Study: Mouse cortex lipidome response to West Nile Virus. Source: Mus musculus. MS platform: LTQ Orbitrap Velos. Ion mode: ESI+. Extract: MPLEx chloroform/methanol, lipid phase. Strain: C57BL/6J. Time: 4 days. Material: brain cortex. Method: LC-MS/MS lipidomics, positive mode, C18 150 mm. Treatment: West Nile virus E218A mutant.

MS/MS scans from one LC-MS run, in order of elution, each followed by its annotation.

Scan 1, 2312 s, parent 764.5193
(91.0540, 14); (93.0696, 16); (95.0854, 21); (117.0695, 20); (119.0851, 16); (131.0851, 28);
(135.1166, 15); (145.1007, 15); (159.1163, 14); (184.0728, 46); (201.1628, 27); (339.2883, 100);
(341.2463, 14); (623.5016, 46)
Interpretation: Fragments: 339.2883 C21H39O3+, 201.1628 C15H21+, 184.0728 C5H15NO4P+, 131.0851 C10H11+. Ion formula C43H75NO8P+; adduct and structure open. Class: Glycerophospholipids.

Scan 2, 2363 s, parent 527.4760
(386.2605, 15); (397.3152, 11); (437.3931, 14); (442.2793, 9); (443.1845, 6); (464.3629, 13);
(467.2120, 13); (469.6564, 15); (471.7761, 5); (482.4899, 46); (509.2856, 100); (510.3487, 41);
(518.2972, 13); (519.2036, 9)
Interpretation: No confident match or formula.

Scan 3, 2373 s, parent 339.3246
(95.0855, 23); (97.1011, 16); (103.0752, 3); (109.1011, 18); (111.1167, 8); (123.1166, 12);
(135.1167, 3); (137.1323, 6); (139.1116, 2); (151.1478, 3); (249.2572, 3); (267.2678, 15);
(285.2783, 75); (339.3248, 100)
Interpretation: Assigned ions: 285.2783 C18H37O2+, 109.1011 C8H13+, 95.0855 C7H11+. Ion formula C22H43O2+; adduct and structure open.

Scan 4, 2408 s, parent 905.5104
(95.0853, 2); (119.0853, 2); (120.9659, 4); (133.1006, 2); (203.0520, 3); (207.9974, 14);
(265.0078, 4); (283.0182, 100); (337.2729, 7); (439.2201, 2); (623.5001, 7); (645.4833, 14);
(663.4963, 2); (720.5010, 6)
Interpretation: Main product ions: 337.2729 C21H37O3+, 283.0182 C6H13NaO9P+. Likely formula C47H79O13P ([M+Na]+, ion C47H79NaO13P+). Class: Glycerophospholipids.

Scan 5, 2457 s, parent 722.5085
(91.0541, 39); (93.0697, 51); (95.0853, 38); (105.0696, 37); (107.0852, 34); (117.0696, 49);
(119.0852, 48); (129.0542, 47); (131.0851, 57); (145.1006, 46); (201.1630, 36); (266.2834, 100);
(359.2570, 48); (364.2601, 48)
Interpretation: Peaks explained: 266.2834 C18H36N+, 131.0851 C10H11+, 117.0696 C9H9+, 93.0697 C7H9+. Ion formula C41H73NO7P+; adduct and structure open. Class: Glycerophospholipids.

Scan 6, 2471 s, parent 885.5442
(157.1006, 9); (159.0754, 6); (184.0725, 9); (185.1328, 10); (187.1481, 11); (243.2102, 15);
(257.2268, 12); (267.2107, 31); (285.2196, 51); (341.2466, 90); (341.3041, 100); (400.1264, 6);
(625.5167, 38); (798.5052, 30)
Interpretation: Fragments: 341.3041 C21H41O3+, 341.2466 C23H33O2+, 285.2196 C20H29O+, 267.2107 C20H27+. Likely formula C47H81O13P ([M+H]+, ion C47H82O13P+). Class: Glycerophospholipids.

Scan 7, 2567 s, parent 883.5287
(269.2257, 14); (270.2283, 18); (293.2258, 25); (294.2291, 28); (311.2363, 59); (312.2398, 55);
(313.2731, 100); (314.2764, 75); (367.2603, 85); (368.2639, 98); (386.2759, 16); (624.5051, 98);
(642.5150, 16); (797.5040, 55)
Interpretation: Peaks explained: 367.2603 C18H40O5P+, 313.2731 C19H37O3+, 311.2363 C22H31O+, 293.2258 C22H29+. [M+H]+ of PI 38:6, C47H79O13P.

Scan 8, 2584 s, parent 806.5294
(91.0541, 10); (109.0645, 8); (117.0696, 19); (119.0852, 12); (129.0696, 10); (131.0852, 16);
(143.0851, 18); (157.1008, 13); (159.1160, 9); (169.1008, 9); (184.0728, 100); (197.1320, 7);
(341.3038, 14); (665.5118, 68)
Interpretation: Main product ions: 184.0728 C5H15NO4P+, 143.0851 C11H11+, 117.0696 C9H9+. Ion formula C45H77NO9P+; adduct and structure open. Class: Glycerophospholipids.

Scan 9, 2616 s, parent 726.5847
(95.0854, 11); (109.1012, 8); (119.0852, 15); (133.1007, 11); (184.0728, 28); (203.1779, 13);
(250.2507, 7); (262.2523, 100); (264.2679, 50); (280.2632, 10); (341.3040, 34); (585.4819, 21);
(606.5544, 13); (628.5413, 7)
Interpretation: Assigned ions: 341.3040 C21H41O3+, 264.2679 C18H34N+, 262.2523 C18H32N+, 133.1007 C10H13+, 119.0852 C9H11+, 95.0854 C7H11+. HexCer 36:2;O2, C42H79NO8, [M+H]+; hexosylceramide by its class-specific fragments.

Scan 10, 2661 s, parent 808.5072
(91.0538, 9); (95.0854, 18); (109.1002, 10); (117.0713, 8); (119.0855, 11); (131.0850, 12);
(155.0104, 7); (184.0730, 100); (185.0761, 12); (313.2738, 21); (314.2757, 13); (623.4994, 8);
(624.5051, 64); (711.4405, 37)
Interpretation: Peaks explained: 711.4405 C42H64O7P+, 313.2738 C19H37O3+, 184.0730 C5H15NO4P+, 131.0850 C10H11+, 119.0855 C9H11+, 95.0854 C7H11+. Likely formula C44H74NO10P ([M+H]+, ion C44H75NO10P+). Class: Glycerophospholipids.

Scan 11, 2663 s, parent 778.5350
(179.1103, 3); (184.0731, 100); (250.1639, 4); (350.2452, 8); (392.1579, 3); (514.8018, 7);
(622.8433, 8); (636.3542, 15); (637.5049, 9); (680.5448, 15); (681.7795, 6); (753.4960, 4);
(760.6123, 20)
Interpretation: Level 3: PC 36:6 | C44H76NO8P | [M+H]+.

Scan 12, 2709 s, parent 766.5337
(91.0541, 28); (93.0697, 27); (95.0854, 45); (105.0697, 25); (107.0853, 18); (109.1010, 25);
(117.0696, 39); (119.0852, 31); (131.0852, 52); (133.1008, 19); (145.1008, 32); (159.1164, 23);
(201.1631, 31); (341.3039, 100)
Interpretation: Main product ions: 341.3039 C21H41O3+, 131.0852 C10H11+, 117.0696 C9H9+, 95.0854 C7H11+. Ion formula C43H77NO8P+; adduct and structure open. Class: Glycerophospholipids.
